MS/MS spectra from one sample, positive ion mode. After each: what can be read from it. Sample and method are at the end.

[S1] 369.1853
[91.0543, 100] <C7H7+>,[105.0336, 6] <C7H5O+>,[105.0700, 5] <C8H9+>,[117.0699, 16] <C9H9+>,[129.0704, 5] <C10H9+>,[141.0699, 5] <C11H9+>,[153.0700, 7] <C12H9+>,[161.0598, 4] <C10H9O2+>,[167.0859, 7] <C13H11+>,[219.1171, 13] <C17H15+>
[231.1172, 17] <C18H15+>,[245.1328, 5] <C19H17+>,[247.1126, 6] <C18H15O+>,[259.1112, 5] <C19H15O+>,[260.1196, 13] <C19H16O+•>,[277.1222, 6] <C19H17O2+>,[351.1745, 9] <C26H23O+>,[369.1853, 26] <C26H25O2+ (precursor)>
Annotation?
Best ion formula, uncertain: C26H25O2+. RT = 5.6 min

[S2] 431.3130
[81.0702, 27] <C6H9+>,[90.9767, 42],[95.0854, 21] <C7H11+>,[107.0856, 25] <C8H11+>,[111.1169, 100] <C8H15+>,[133.1011, 59] <C10H13+>,[145.1012, 35] <C11H13+>,[149.1329, 21] <C11H17+>,[158.9640, 43],[191.1069, 26] <C12H15O2+>
[193.1226, 34] <C12H17O2+>,[226.9517, 28],[239.1804, 24] <C18H23+>,[257.1893, 21] <C18H25O+>,[285.1864, 33] <C19H25O2+>,[371.2932, 22] <C25H39O2+>,[395.2945, 40] <C27H39O2+>,[413.3053, 37] <C27H41O3+>
What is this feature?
Ion formula C27H43O4+; adduct and structure open. RT = 6.1 min

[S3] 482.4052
[80.9482, 5],[89.0598, 100],[90.9766, 5],[133.0860, 63],[153.9461, 3],[157.9087, 3],[177.1118, 19],[195.1232, 7] <C8H19O5+>,[256.3074, 4],[283.1753, 71] <C12H27O7+>
[441.3326, 10]
Which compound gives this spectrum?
Likely formula C25H52O7 ([M+NH4]+, ion C25H56NO7+). Class: Organooxygen compounds. RT = 6.1 min.
Candidates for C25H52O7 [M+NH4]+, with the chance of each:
  CCCCCCCCCCCCCOCCOCCOCCOCCOCCOCCO, p=0.28
  CCCCCCCCCCCC(C)OCCOCCOCCOCCOCCOCCO (in silico), p=0.06
  none of these, p=0.66

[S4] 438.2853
[89.0598, 4],[95.0856, 12] <C7H11+>,[123.0805, 40] <C8H11O+>,[133.0860, 2],[141.0910, 100] <C8H13O2+>,[239.1490, 3],[281.1749, 5] <C16H25O4+>
Identity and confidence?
Ion formula C24H40NO6+; adduct and structure open. RT = 6.2 min

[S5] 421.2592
[95.0856, 19] <C7H11+>,[123.0805, 55] <C8H11O+>,[141.0911, 100] <C8H13O2+>
Identity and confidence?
Ion formula C24H37O6+; adduct and structure open. RT = 6.1 min.
Candidates, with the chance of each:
  (5,5-dimethyl-3-oxocyclohexen-1-yl) 2-methylpropanoate, CC(C)C(=O)OC1=CC(=O)CC(C)(C)C1 as [2M+H]+, p=0.06
  (3,3-dimethyl-6-oxocyclohexen-1-yl) butanoate, CCCC(=O)OC1=CC(C)(C)CCC1=O as [2M+H]+, p=0.04
  CC1CCCC=CC(=O)OC(C)CCCC=CC(=O)OC(C)CCCC=CC(=O)O1 as [M+H]+, p=0.04
  none of these, p=0.86

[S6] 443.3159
[81.0700, 23] <C6H9+>,[83.0857, 64] <C6H11+>,[95.0858, 28] <C7H11+>,[107.0857, 26] <C8H11+>,[125.1326, 27] <C9H17+>,[133.1013, 44] <C10H13+>,[145.1013, 40] <C11H13+>,[147.1167, 22] <C11H15+>,[191.1069, 24] <C12H15O2+>,[237.1642, 25] <C18H21+>
[255.1746, 23] <C18H23O+>,[283.1691, 41] <C19H23O2+>,[301.1800, 32] <C19H25O3+>,[315.2323, 20] <C21H31O2+>,[381.3166, 23] <C27H41O+>,[389.2840, 30] <C28H37O+>,[407.2944, 100] <C28H39O2+>,[425.3048, 70] <C28H41O3+>
What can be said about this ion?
Ion formula C28H43O4+; adduct and structure open. RT = 6.2 min

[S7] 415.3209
[81.0699, 35] <C6H9+>,[90.9769, 16],[93.0702, 16] <C7H9+>,[95.0857, 35] <C7H11+>,[105.0697, 37] <C8H9+>,[107.0855, 25] <C8H11+>,[109.1013, 18] <C8H13+>,[119.0857, 21] <C9H11+>,[145.1010, 18] <C11H13+>,[157.1018, 14] <C12H13+>
[159.1170, 14] <C12H15+>,[173.0966, 15] <C12H13O+>,[175.1116, 31] <C12H15O+>,[220.9339, 14],[351.3055, 17],[379.2997, 16] <C27H39O+>,[397.3112, 46] <C27H41O2+>,[415.3214, 100] <C27H43O3+ (precursor)>
Annotation?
Level 3: related to the [M+H-H2O]+ ion of cholestan-6-oxo-3,5-diol (LMST01010126), CC(C)CCCC(C)C1CCC2C3CC(=O)C4(O)CC(O)CCC4(C)C3CCC12C, with +O -H2 (+13.9793 Da). That gives C27H43O3+. The scaffold is a hypothesis. RT = 5.8 min

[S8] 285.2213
[117.0698, 6] <C9H9+>,[129.0698, 6] <C10H9+>,[131.0856, 12] <C10H11+>,[145.1012, 10] <C11H13+>,[159.1170, 7] <C12H15+>,[171.1171, 9] <C13H15+>,[173.1321, 6] <C13H17+>,[183.1171, 8] <C14H15+>,[185.1325, 12] <C14H17+>,[187.1480, 8] <C14H19+>
[197.1320, 6] <C15H17+>,[199.1479, 6] <C15H19+>,[201.1637, 20] <C15H21+>,[211.1484, 8] <C16H19+>,[225.1647, 8] <C17H21+>,[241.1949, 8] <C18H25+>,[267.2109, 65] <C20H27+>,[285.2214, 100] <C20H29O+ (precursor)>
Which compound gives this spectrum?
Ion formula C20H29O+; adduct and structure open. Class: Fatty Acyls. RT = 6.3 min

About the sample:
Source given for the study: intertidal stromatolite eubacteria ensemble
Mass spectrometer: Q Exactive
Preparation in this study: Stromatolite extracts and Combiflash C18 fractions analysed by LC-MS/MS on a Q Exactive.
Run details: setting: intertidal pool
Study: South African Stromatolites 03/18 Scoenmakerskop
